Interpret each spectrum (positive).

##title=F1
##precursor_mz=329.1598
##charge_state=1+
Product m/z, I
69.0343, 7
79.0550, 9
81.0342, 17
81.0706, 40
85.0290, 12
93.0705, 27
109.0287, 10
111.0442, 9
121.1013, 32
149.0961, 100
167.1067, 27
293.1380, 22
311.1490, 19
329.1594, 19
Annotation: Ion formula C16H25O7+; adduct and structure open. RT = 75 s.
Assigned peaks: 329.1594 C16H25O7+ precursor; 311.1490 C16H23O6+ (H2O lost); 293.1380 C16H21O5+ (2 H2O lost); 167.1067 C10H15O2+; 149.0961 C10H13O+; 121.1013 C9H13+; 111.0442 C6H7O2+; 109.0287 C6H5O2+; 93.0705 C7H9+; 85.0290 C4H5O2+; 81.0706 C6H9+; 81.0342 C5H5O+; 79.0550 C6H7+; 69.0343 C4H5O+

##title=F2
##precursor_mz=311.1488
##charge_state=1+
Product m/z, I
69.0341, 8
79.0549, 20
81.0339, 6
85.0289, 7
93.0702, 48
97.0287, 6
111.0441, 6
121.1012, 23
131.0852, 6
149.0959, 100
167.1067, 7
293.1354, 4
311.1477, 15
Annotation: Ion formula C16H23O6+; adduct and structure open. RT = 75 s.
Assigned peaks: 311.1477 C16H23O6+ precursor; 167.1067 C10H15O2+; 149.0959 C10H13O+; 131.0852 C10H11+; 121.1012 C9H13+; 111.0441 C6H7O2+; 97.0287 C5H5O2+; 93.0702 C7H9+; 85.0289 C4H5O2+; 81.0339 C5H5O+; 79.0549 C6H7+; 69.0341 C4H5O+

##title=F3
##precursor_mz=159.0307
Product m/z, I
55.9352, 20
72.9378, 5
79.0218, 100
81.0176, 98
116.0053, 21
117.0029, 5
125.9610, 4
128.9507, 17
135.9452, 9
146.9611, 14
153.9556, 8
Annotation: No annotation. RT = 76 s

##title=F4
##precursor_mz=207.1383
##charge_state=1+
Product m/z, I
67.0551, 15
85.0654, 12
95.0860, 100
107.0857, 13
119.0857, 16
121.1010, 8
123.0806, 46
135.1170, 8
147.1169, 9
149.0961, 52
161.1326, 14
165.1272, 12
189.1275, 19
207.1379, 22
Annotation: Ion formula C13H19O2+; adduct and structure open. RT = 77 s.
Assigned peaks: 207.1379 C13H19O2+ precursor; 189.1275 C13H17O+ (H2O lost); 165.1272 C11H17O+ (C2H2O lost); 161.1326 C12H17+ (CH2O2 lost); 149.0961 C10H13O+ (C3H6O lost); 147.1169 C11H15+ (C2H4O2 lost); 135.1170 C10H15+ (C3H4O2 lost); 123.0806 C8H11O+ (C5H8O lost); 121.1010 C9H13+ (C4H6O2 lost); 119.0857 C9H11+ (C4H8O2 lost); 107.0857 C8H11+; 95.0860 C7H11+; 85.0654 C5H9O+; 67.0551 C5H7+

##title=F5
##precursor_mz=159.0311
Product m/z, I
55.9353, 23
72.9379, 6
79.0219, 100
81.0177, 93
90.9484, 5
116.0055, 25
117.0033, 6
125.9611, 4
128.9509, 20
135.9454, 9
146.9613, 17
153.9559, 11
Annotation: Not annotated. RT = 78 s

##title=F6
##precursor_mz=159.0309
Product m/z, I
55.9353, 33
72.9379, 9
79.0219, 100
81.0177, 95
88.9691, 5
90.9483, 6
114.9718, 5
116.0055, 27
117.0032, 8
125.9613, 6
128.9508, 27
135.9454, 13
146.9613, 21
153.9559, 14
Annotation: Not annotated. RT = 81 s

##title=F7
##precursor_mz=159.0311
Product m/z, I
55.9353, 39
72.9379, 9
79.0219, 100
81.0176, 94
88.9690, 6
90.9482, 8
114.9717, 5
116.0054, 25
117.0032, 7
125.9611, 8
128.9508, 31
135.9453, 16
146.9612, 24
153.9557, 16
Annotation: Not annotated. RT = 84 s

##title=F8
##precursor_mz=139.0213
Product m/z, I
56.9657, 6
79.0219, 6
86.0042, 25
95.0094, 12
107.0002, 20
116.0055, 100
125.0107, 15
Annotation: Unassigned. RT = 85 s

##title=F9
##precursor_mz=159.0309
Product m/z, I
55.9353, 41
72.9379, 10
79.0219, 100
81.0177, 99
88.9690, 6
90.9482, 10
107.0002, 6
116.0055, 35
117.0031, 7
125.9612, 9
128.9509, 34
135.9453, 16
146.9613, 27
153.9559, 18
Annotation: No annotation. RT = 86 s

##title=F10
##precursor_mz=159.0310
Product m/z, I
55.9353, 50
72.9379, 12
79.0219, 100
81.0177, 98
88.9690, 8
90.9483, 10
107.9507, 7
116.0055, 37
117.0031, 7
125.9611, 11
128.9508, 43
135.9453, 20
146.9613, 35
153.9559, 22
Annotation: Unassigned. RT = 89 s

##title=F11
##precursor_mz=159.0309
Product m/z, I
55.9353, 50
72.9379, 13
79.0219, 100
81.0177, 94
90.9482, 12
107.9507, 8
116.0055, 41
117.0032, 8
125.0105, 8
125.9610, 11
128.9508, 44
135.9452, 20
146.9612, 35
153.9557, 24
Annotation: Unassigned. RT = 92 s

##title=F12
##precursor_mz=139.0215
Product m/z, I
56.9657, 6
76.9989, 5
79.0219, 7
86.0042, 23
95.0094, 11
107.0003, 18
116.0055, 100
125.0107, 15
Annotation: No confident match or formula. RT = 93 s

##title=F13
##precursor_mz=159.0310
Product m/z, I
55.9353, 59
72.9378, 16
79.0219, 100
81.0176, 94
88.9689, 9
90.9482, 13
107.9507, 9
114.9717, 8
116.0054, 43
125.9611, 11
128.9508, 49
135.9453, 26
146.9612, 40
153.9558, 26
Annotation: Not annotated. RT = 95 s

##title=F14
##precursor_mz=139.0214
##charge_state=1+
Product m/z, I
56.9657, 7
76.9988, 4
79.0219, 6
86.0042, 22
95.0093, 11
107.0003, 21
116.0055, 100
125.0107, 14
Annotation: No confident match or formula. RT = 96 s

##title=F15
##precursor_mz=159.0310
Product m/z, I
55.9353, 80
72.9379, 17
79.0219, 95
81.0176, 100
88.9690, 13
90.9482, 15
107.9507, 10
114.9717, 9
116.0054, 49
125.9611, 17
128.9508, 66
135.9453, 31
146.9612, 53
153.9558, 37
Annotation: Unassigned. RT = 98 s

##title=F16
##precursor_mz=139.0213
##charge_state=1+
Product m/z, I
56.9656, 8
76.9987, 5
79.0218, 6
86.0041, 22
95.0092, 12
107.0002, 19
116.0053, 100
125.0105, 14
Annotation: No confident match or formula. RT = 100 s

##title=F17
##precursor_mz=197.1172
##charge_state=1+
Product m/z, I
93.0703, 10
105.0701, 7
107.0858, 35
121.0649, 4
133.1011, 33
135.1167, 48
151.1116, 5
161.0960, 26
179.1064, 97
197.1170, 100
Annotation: C11H16O3, seen as [M+H]+. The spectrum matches Loliolide, CC1(C)CC(O)CC2(C)OC(=O)C=C12 (MSI level 2). RT = 104 s.
Assigned peaks: 197.1170 C11H17O3+ precursor; 179.1064 C11H15O2+ (H2O lost); 161.0960 C11H13O+ (2 H2O lost); 151.1116 C10H15O+ (CH2O2 lost); 135.1167 C10H15+ (CH2O3 lost); 133.1011 C10H13+ (CH2O2 + H2O lost); 121.0649 C8H9O+ (C3H8O2 lost); 107.0858 C8H11+ (C3H6O3 lost); 105.0701 C8H9+ (C3H8O3 lost); 93.0703 C7H9+

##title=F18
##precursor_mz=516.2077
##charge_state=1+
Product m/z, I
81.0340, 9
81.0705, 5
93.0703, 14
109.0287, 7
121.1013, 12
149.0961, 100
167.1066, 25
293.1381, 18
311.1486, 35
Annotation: Ion C23H34NO12+, likely [M+NH4]+ of C23H30O12; structure open. Likely class: Saccharolipids. RT = 107 s.
Possible structures for C23H30O12 [M+NH4]+ (probability): Eucaglobulin, CC(C)(O)C1CC=C(C(=O)OCC2OC(OC(=O)c3cc(O)c(O)c(O)c3)C(O)C(O)C2O)CC1: 0.26; Eucalmaidin B, CC(C)(O)C1CC=C(C(=O)OCC2OC(Oc3c(O)cc(C(=O)O)cc3O)C(O)C(O)C2O)CC1: 0.10; cypellocarpin A, CC(C)(O)C1CC=C(C(=O)OCC2OC(Oc3cc(C(=O)O)cc(O)c3O)C(O)C(O)C2O)CC1: 0.09; not listed: 0.55
Assigned peaks: 311.1486 C16H23O6+; 293.1381 C16H21O5+; 167.1066 C10H15O2+; 149.0961 C10H13O+; 121.1013 C9H13+; 109.0287 C6H5O2+; 93.0703 C7H9+; 81.0705 C6H9+; 81.0340 C5H5O+

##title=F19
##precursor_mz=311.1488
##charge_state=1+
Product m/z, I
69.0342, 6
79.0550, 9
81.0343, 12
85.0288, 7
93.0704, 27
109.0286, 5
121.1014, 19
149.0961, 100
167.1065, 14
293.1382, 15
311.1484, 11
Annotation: Ion formula C16H23O6+; adduct and structure open. Co-elutes with F18, which gives this ion as a fragment: possibly formed in the source. RT = 108 s.
Assigned peaks: 311.1484 C16H23O6+ precursor; 293.1382 C16H21O5+ (H2O lost); 167.1065 C10H15O2+; 149.0961 C10H13O+; 121.1014 C9H13+; 109.0286 C6H5O2+; 93.0704 C7H9+; 85.0288 C4H5O2+; 81.0343 C5H5O+; 79.0550 C6H7+; 69.0342 C4H5O+

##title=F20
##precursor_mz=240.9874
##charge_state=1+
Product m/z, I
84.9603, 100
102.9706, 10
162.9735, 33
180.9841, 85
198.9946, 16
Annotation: No confident match or formula. RT = 110 s

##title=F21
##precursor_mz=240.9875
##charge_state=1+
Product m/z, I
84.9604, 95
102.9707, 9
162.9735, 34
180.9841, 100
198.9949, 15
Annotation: Unassigned. RT = 112 s

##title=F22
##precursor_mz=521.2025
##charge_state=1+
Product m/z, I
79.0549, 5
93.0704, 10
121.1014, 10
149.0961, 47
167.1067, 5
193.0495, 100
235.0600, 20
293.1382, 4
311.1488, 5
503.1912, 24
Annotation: Ion C26H33O11+, likely [M+H]+ of C26H32O11; structure open. RT = 136 s.
Possible structures for C26H32O11 [M+H]+ (probability): cypellocarpin C, Cc1cc(=O)c2c(O)cc(OC3OC(COC(=O)C4=CCC(C(C)(C)O)CC4)C(O)C(O)C3O)cc2o1: 0.21; Cc1coc2cc(OC3OC(COC(=O)C4=CCC(C(C)(C)O)CC4)C(O)C(O)C3O)cc(O)c2c1=O: 0.12; Eucamalduside A, C=CC(C)(O)CCC=C(C)C(=O)OCC1OC(Oc2cc(O)c3c(=O)cc(C)oc3c2)C(O)C(O)C1O: 0.07; not listed: 0.60
Assigned peaks: 503.1912 C26H31O10+ (H2O lost); 311.1488 C16H23O6+; 293.1382 C16H21O5+; 235.0600 C12H11O5+; 193.0495 C10H9O4+; 167.1067 C10H15O2+; 149.0961 C10H13O+; 121.1014 C9H13+; 93.0704 C7H9+; 79.0549 C6H7+

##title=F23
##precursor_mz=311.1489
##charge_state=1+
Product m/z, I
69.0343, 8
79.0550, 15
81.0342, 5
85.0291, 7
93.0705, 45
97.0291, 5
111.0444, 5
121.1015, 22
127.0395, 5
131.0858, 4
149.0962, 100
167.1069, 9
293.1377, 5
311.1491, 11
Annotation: Ion formula C16H23O6+; adduct and structure open. RT = 141 s.
Assigned peaks: 311.1491 C16H23O6+ precursor; 293.1377 C16H21O5+ (H2O lost); 167.1069 C10H15O2+; 149.0962 C10H13O+; 131.0858 C10H11+; 127.0395 C6H7O3+; 121.1015 C9H13+; 111.0444 C6H7O2+; 97.0291 C5H5O2+; 93.0705 C7H9+; 85.0291 C4H5O2+; 81.0342 C5H5O+; 79.0550 C6H7+; 69.0343 C4H5O+

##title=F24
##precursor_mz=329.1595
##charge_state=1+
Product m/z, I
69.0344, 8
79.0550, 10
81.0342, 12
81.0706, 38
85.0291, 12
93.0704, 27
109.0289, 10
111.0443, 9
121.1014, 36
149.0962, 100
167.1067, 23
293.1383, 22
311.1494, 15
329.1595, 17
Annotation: Ion formula C16H25O7+; adduct and structure open. RT = 141 s.
Assigned peaks: 329.1595 C16H25O7+ precursor; 311.1494 C16H23O6+ (H2O lost); 293.1383 C16H21O5+ (2 H2O lost); 167.1067 C10H15O2+; 149.0962 C10H13O+; 121.1014 C9H13+; 111.0443 C6H7O2+; 109.0289 C6H5O2+; 93.0704 C7H9+; 85.0291 C4H5O2+; 81.0706 C6H9+; 81.0342 C5H5O+; 79.0550 C6H7+; 69.0344 C4H5O+

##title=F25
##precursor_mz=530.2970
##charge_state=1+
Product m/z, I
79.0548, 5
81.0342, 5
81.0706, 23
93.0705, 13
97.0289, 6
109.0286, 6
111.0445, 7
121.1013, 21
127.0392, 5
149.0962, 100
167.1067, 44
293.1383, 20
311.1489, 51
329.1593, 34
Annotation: [M+NH4]+, C26H40O10, CC(C)(O)C1CC=C(C(=O)OCC2OC(OC(=O)C3=CCC(C(C)(C)O)CC3)C(O)C(O)C2O)CC1, Cuniloside [level 2] Stereochemistry is not determined. RT = 143 s.
Assigned peaks: 329.1593 C16H25O7+; 311.1489 C16H23O6+; 293.1383 C16H21O5+; 167.1067 C10H15O2+; 149.0962 C10H13O+; 127.0392 C6H7O3+; 121.1013 C9H13+; 111.0445 C6H7O2+; 109.0286 C6H5O2+; 97.0289 C5H5O2+; 93.0705 C7H9+; 81.0706 C6H9+; 81.0342 C5H5O+; 79.0548 C6H7+

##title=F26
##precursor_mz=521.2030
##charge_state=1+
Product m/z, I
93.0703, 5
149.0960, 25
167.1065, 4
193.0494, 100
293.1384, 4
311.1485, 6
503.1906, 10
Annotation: Ion C26H33O11+, likely [M+H]+ of C26H32O11; structure open. Likely class: Saccharolipids. RT = 148 s.
Possible structures for C26H32O11 [M+H]+ (probability): cypellocarpin C, Cc1cc(=O)c2c(O)cc(OC3OC(COC(=O)C4=CCC(C(C)(C)O)CC4)C(O)C(O)C3O)cc2o1: 0.21; Cc1coc2cc(OC3OC(COC(=O)C4=CCC(C(C)(C)O)CC4)C(O)C(O)C3O)cc(O)c2c1=O: 0.12; Eucamalduside A, C=CC(C)(O)CCC=C(C)C(=O)OCC1OC(Oc2cc(O)c3c(=O)cc(C)oc3c2)C(O)C(O)C1O: 0.07; not listed: 0.60
Assigned peaks: 503.1906 C26H31O10+ (H2O lost); 311.1485 C16H23O6+; 293.1384 C16H21O5+; 193.0494 C10H9O4+; 167.1065 C10H15O2+; 149.0960 C10H13O+; 93.0703 C7H9+

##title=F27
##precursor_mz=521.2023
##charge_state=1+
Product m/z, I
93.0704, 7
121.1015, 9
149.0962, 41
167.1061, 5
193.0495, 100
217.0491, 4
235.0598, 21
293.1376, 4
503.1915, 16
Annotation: Ion C26H33O11+, likely [M+H]+ of C26H32O11; structure open. RT = 151 s.
Possible structures for C26H32O11 [M+H]+ (probability): cypellocarpin C, Cc1cc(=O)c2c(O)cc(OC3OC(COC(=O)C4=CCC(C(C)(C)O)CC4)C(O)C(O)C3O)cc2o1: 0.21; Cc1coc2cc(OC3OC(COC(=O)C4=CCC(C(C)(C)O)CC4)C(O)C(O)C3O)cc(O)c2c1=O: 0.12; Eucamalduside A, C=CC(C)(O)CCC=C(C)C(=O)OCC1OC(Oc2cc(O)c3c(=O)cc(C)oc3c2)C(O)C(O)C1O: 0.07; not listed: 0.60
Assigned peaks: 503.1915 C26H31O10+ (H2O lost); 235.0598 C12H11O5+; 217.0491 C12H9O4+; 193.0495 C10H9O4+; 167.1061 C10H15O2+; 149.0962 C10H13O+; 121.1015 C9H13+; 93.0704 C7H9+

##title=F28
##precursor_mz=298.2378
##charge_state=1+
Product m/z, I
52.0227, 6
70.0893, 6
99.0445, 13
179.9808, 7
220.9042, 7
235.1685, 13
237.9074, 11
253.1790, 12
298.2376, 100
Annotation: Not annotated. RT = 152 s

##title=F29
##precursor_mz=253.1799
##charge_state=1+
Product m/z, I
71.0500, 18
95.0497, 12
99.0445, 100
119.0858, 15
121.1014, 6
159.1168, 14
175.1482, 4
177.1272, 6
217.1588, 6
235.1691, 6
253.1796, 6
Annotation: Ion formula C15H25O3+; adduct and structure open. RT = 152 s.
Assigned peaks: 253.1796 C15H25O3+ precursor; 235.1691 C15H23O2+ (H2O lost); 217.1588 C15H21O+ (2 H2O lost); 177.1272 C12H17O+ (C3H8O2 lost); 175.1482 C13H19+ (C2H6O3 lost); 159.1168 C12H15+ (C3H10O3 lost); 121.1014 C9H13+; 119.0858 C9H11+; 99.0445 C5H7O2+; 95.0497 C6H7O+; 71.0500 C4H7O+

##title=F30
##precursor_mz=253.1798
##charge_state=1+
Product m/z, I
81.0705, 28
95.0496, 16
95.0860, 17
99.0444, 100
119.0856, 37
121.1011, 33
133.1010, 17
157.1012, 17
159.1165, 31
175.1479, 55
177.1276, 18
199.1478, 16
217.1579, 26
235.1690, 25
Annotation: Ion formula C15H25O3+; adduct and structure open. RT = 155 s.
Assigned peaks: 235.1690 C15H23O2+ (H2O lost); 199.1478 C15H19+ (3 H2O lost); 177.1276 C12H17O+ (C3H8O2 lost); 175.1479 C13H19+ (C2H6O3 lost); 159.1165 C12H15+ (C3H10O3 lost); 157.1012 C12H13+ (C3H12O3 lost); 133.1010 C10H13+; 121.1011 C9H13+; 119.0856 C9H11+; 99.0444 C5H7O2+; 95.0860 C7H11+; 95.0496 C6H7O+; 81.0705 C6H9+

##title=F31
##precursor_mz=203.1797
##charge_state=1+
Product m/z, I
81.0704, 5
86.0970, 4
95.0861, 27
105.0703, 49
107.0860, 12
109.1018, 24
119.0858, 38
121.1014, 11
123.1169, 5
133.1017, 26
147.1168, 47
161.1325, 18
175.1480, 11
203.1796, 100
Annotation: Ion formula C15H23+; adduct and structure open. RT = 159 s.
Assigned peaks: 203.1796 C15H23+ precursor; 175.1480 C13H19+ (C2H4 lost); 161.1325 C12H17+ (C3H6 lost); 147.1168 C11H15+ (C4H8 lost); 133.1017 C10H13+ (C5H10 lost); 123.1169 C9H15+ (C6H8 lost); 121.1014 C9H13+ (C6H10 lost); 119.0858 C9H11+ (C6H12 lost); 109.1018 C8H13+ (C7H10 lost); 107.0860 C8H11+ (C7H12 lost); 105.0703 C8H9+ (C7H14 lost); 95.0861 C7H11+; 81.0704 C6H9+

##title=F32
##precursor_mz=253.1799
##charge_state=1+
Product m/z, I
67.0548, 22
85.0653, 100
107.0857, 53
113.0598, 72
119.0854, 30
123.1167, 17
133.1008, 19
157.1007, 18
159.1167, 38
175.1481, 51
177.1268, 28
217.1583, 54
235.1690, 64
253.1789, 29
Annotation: Ion formula C15H25O3+; adduct and structure open. RT = 173 s.
Possible structures for C15H24O3 [M+H]+ (probability): 7-methylidene-10-oxo-4-propan-2-ylundec-5-enoic acid, C=C(C=CC(CCC(=O)O)C(C)C)CCC(C)=O: 0.13; not listed: 0.87
Assigned peaks: 253.1789 C15H25O3+ precursor; 235.1690 C15H23O2+ (H2O lost); 217.1583 C15H21O+ (2 H2O lost); 177.1268 C12H17O+ (C3H8O2 lost); 175.1481 C13H19+ (C2H6O3 lost); 159.1167 C12H15+ (C3H10O3 lost); 157.1007 C12H13+ (C3H12O3 lost); 133.1008 C10H13+; 123.1167 C9H15+; 119.0854 C9H11+; 113.0598 C6H9O2+; 107.0857 C8H11+; 85.0653 C5H9O+; 67.0548 C5H7+

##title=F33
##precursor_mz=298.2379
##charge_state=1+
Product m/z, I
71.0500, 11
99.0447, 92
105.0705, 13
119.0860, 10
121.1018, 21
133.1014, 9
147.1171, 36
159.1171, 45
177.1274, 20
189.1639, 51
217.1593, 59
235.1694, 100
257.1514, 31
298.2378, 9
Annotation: Ion formula C17H32NO3+; adduct and structure open. RT = 186 s.
Possible structures for C17H28O3 [M+NH4]+ (probability): CCOC(=O)C=C(C)CCC=C(C)CCC1OC1(C)C: 0.18; not listed: 0.82
Assigned peaks: 298.2378 C17H32NO3+ precursor; 235.1694 C15H23O2+ (C2H9NO lost); 217.1593 C15H21O+ (C2H11NO2 lost); 189.1639 C14H21+; 159.1171 C12H15+; 147.1171 C11H15+; 133.1014 C10H13+; 121.1018 C9H13+; 119.0860 C9H11+; 105.0705 C8H9+; 99.0447 C5H7O2+; 71.0500 C4H7O+

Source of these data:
Organism: Eucalyptus camaldulensis
Acquired on: Q Exactive
Method: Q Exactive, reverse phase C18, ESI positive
Material: leaves
Extract: ethyl acetate (100%)
Study: sdiv ecometabolomics toydataset
Repository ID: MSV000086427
